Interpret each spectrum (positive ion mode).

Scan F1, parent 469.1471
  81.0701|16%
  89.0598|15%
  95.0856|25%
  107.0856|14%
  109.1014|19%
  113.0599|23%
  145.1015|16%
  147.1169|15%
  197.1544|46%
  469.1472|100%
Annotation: Ion C23H26NaO9+, likely [M+Na]+ of C23H26O9; structure open. Class: Benzene and substituted derivatives. This ion alone may not settle the call. Confidence 0.93. tR 257 s.

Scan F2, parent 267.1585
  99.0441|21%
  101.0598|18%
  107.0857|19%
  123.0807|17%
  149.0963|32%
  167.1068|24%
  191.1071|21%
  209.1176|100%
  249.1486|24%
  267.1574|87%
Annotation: Unknown. tR 177 s.

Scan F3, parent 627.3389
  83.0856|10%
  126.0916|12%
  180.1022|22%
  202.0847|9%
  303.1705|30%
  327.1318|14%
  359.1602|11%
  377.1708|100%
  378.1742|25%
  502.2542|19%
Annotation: Ion C33H47N4O8+, likely [M+H]+ of C33H46N4O8; structure open. Class: Tetrapyrroles and derivatives. Confidence 0.95. tR 214 s.

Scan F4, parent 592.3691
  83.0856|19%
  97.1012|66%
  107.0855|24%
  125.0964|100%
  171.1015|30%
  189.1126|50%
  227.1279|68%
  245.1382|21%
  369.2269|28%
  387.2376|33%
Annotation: Ion C29H54NO11+, likely [M+NH4]+ of C29H50O11; structure open. Confidence 0.98. tR 282 s.

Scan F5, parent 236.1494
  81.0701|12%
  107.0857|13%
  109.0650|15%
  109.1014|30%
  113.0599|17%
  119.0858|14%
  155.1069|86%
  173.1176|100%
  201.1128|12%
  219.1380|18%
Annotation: Ion C10H22NO5+, likely [M+NH4]+ of C10H18O5; structure open. Confidence 0.96. tR 170 s.
Ranked candidates for C10H18O5 [M+NH4]+: 2-Hydroxydecanedioic acid, O=C(O)CCCCCCCC(O)C(=O)O (32%); none of these (68%)

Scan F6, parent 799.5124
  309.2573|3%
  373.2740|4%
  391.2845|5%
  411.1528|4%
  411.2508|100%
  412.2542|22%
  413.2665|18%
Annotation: Ion formula C48H72NaO8+; adduct and structure open. Class: Steroids and steroid derivatives. Confidence 0.99. tR 286 s.

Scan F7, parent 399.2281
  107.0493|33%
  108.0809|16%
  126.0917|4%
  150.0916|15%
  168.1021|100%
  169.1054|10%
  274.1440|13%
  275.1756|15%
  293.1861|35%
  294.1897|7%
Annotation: Ion C23H31N2O4+, likely [M+H]+ of C23H30N2O4; structure open. Confidence 0.85. tR 227 s.

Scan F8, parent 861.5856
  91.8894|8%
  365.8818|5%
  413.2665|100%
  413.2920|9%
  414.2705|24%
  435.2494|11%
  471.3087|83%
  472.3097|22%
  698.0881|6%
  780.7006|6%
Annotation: No confident match or formula. tR 283 s.

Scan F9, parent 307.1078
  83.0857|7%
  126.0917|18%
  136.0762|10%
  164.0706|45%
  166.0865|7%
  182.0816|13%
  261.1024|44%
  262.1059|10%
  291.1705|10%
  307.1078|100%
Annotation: Tentative composition C18H15N2O3+. Confidence 0.63. tR 175 s.

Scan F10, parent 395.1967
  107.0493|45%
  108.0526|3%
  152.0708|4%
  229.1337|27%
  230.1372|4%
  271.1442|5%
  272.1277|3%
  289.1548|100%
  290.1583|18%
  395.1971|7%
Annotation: Ion C23H27N2O4+, likely [M+H]+ of C23H26N2O4; structure open. Confidence 0.98. tR 245 s.

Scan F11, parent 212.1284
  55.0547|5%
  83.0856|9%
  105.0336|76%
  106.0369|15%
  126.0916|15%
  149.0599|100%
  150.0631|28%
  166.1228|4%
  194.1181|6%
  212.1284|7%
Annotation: Ion formula C11H18NO3+; adduct and structure open. Confidence 1.00. tR 189 s.

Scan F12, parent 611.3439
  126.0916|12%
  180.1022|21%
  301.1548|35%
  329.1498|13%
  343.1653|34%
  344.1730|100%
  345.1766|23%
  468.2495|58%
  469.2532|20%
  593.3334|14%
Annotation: Ion C33H47N4O7+, likely [M+H]+ of C33H46N4O7; structure open. Class: Tetrapyrroles and derivatives. Confidence 0.97. tR 197 s.

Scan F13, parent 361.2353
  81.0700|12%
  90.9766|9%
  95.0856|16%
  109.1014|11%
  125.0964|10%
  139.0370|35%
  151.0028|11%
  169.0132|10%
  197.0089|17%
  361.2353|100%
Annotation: Ion C20H34NaO4+, likely [M+Na]+ of C20H34O4; structure open. Confidence 0.93. tR 272 s.

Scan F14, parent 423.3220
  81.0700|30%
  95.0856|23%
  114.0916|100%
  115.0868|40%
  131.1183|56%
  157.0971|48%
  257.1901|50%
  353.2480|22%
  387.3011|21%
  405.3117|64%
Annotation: Ion C24H43N2O4+, likely [M+H]+ of C24H42N2O4; structure open. Confidence 0.87. tR 252 s.

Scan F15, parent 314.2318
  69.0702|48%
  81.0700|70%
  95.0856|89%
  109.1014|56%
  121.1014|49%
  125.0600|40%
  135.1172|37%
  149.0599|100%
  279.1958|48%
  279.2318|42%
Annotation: Tentative composition C17H32NO4+. Confidence 0.81. tR 275 s.

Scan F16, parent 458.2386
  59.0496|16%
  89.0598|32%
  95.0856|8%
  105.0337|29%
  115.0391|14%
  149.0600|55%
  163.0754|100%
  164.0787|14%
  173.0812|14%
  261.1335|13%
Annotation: Ion C22H36NO9+, likely [M+NH4]+ of C22H32O9; structure open. Class: Benzene and substituted derivatives. Confidence 0.92. tR 268 s.

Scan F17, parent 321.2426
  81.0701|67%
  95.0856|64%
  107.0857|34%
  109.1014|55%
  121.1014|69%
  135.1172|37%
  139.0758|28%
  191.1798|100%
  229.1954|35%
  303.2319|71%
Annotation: Ion C20H33O3+, likely [M+H]+ of C20H32O3; structure open. Confidence 0.83. tR 272 s.

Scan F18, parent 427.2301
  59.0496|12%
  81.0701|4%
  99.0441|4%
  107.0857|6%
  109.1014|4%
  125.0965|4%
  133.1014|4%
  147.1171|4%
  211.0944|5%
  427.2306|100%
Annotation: Ion C20H36NaO8+, likely [M+Na]+ of C20H36O8; structure open. Confidence 0.90. tR 232 s.

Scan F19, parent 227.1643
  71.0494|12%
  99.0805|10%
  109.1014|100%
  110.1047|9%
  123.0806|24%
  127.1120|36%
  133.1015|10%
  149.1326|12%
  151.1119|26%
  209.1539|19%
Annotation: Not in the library, but it fragments like 6-[(2Z)-pent-2-en-1-yl]oxan-2-one (CCC=CCC1CCCC(=O)O1) offset by +58.0419 = +C3H6O. (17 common, 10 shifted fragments) Formula C13H22O3, [M+H]+. Treat the relationship as a lead only. tR 170 s.

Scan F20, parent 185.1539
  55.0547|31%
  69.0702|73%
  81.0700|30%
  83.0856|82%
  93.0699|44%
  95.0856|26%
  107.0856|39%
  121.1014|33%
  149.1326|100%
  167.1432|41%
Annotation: Ion formula C11H21O2+; adduct and structure open. Confidence 1.00. tR 235 s.

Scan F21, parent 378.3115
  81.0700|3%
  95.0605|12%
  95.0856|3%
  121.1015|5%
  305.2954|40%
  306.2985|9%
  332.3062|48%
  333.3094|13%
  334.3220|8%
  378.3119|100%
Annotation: Ion C22H40N3O2+, likely [M+H]+ of C22H39N3O2; structure open. Confidence 0.80. tR 268 s.

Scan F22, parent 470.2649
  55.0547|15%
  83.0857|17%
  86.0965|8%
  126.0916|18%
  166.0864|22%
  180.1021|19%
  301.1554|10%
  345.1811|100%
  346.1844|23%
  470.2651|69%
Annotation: Ion formula C26H36N3O5+; adduct and structure open. Possibly formed in the source. Confidence 0.91. tR 197 s.

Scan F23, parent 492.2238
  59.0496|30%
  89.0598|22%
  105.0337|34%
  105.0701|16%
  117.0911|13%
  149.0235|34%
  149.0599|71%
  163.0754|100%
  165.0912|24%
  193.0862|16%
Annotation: Ion C25H34NO9+, likely [M+NH4]+ of C25H30O9; structure open. Class: Benzene and substituted derivatives. Confidence 0.96. tR 283 s.

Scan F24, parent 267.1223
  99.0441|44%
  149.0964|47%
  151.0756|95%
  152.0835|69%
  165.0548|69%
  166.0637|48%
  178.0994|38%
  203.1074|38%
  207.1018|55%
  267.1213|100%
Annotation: Unknown. tR 199 s.

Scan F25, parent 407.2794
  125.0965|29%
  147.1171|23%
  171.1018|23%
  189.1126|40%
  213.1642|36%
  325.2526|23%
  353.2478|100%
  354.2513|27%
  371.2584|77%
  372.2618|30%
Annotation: Ion formula C24H39O5+; adduct and structure open. Class: Steroids and steroid derivatives. Confidence 1.00. tR 243 s.

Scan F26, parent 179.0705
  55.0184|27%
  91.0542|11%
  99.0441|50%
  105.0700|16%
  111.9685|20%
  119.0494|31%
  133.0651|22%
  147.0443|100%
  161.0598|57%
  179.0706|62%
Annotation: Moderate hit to Coniferyl aldehyde, COc1cc(C=CC=O)ccc1O; C10H10O3 as [M+H]+. The formula is firmer than the structure. Belongs to Benzenoids / Phenols. tR 180 s.

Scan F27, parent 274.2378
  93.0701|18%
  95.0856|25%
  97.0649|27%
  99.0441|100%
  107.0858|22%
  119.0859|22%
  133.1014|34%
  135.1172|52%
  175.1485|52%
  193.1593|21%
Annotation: Tentative composition C15H32NO3+. Confidence 0.56. tR 220 s.

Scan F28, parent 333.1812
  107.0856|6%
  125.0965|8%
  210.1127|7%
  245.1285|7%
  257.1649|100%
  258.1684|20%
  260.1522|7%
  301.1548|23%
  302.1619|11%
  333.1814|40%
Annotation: Ion C18H25N2O4+, likely [M+H]+ of C18H24N2O4; structure open. Confidence 0.94. tR 209 s.

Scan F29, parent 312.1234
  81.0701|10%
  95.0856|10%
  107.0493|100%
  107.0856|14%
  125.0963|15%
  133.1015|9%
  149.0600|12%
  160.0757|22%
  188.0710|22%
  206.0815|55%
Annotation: Ion C18H18NO4+, likely [M+H]+ of C18H17NO4; structure open. Confidence 0.92. tR 222 s.

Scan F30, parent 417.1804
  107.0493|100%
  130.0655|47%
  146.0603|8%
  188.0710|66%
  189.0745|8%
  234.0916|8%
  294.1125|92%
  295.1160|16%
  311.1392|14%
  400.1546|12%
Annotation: Ion C25H25N2O4+, likely [M+H]+ of C25H24N2O4; structure open. Confidence 0.97. tR 195 s.

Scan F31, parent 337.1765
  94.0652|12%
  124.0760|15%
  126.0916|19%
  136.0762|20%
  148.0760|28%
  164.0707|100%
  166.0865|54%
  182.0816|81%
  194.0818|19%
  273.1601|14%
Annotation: Ion C17H25N2O5+, likely [M+H]+ of C17H24N2O5; structure open. Confidence 0.80. tR 177 s.

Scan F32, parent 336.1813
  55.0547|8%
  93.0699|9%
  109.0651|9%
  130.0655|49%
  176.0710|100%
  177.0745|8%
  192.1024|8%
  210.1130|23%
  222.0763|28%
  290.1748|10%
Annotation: Ion C18H26NO5+, likely [M+H]+ of C18H25NO5; structure open. Class: Carboxylic acids and derivatives. Confidence 0.90. tR 207 s.
Ranked candidates for C18H25NO5 [M+H]+: CCCCCC(=O)CC(NC(Cc1ccccc1)C(=O)O)C(=O)O (in silico) (17%); none of these (83%)

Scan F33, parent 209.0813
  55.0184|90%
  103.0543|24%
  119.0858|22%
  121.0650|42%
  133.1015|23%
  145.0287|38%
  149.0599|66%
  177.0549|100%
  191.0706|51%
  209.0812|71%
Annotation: [M+H]+ of C11H12O4. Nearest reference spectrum Sinapaldehyde, COc1cc(C=CC=O)cc(OC)c1O; the fit is partial, so an isomer is as likely. Class: Benzenoids > Phenols. tR 181 s.

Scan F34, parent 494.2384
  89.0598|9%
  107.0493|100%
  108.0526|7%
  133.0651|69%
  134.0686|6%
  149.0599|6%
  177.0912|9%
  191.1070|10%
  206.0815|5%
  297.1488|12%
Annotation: 1,7-bis(4-hydroxyphenyl)-5-[(2R,3R,4S,5S,6R)-3,4,5-trihydroxy-6-(hydroxymethyl)oxan-2-yl]oxyheptan-3-one, C25H32O9, [M+NH4]+, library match (level 2). SMILES O=C(CCc1ccc(O)cc1)CC(CCc1ccc(O)cc1)OC1OC(CO)C(O)C(O)C1O Stereochemistry is not determined. (Phenylpropanoids and polyketides > Diarylheptanoids). tR 188 s.

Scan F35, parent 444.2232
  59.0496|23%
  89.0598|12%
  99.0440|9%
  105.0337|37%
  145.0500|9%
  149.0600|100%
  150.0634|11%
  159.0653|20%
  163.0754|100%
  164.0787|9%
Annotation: Ion C21H34NO9+, likely [M+NH4]+ of C21H30O9; structure open. Class: Benzene and substituted derivatives. Confidence 0.93. tR 253 s.

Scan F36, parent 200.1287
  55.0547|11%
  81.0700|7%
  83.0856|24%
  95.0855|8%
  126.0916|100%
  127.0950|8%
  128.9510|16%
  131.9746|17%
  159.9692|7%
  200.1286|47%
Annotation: Ion formula C10H18NO3+; adduct and structure open. Confidence 0.97. tR 186 s.

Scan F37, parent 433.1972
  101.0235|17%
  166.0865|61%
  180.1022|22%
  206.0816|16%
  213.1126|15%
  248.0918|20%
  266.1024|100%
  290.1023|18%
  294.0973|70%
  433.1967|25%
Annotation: Ion formula C22H29N2O7+; adduct and structure open. Confidence 0.98. tR 216 s.

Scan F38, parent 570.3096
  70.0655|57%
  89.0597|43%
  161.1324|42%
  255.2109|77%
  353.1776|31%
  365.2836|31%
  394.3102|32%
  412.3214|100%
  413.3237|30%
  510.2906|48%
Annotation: Ion C29H48NO8S+, likely [M+H]+ of C29H47NO8S; structure open. Class: Steroids and steroid derivatives. Confidence 0.90. tR 219 s.

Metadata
Sample origin: Homo sapiens
Mass spectrometer: Q Exactive
Study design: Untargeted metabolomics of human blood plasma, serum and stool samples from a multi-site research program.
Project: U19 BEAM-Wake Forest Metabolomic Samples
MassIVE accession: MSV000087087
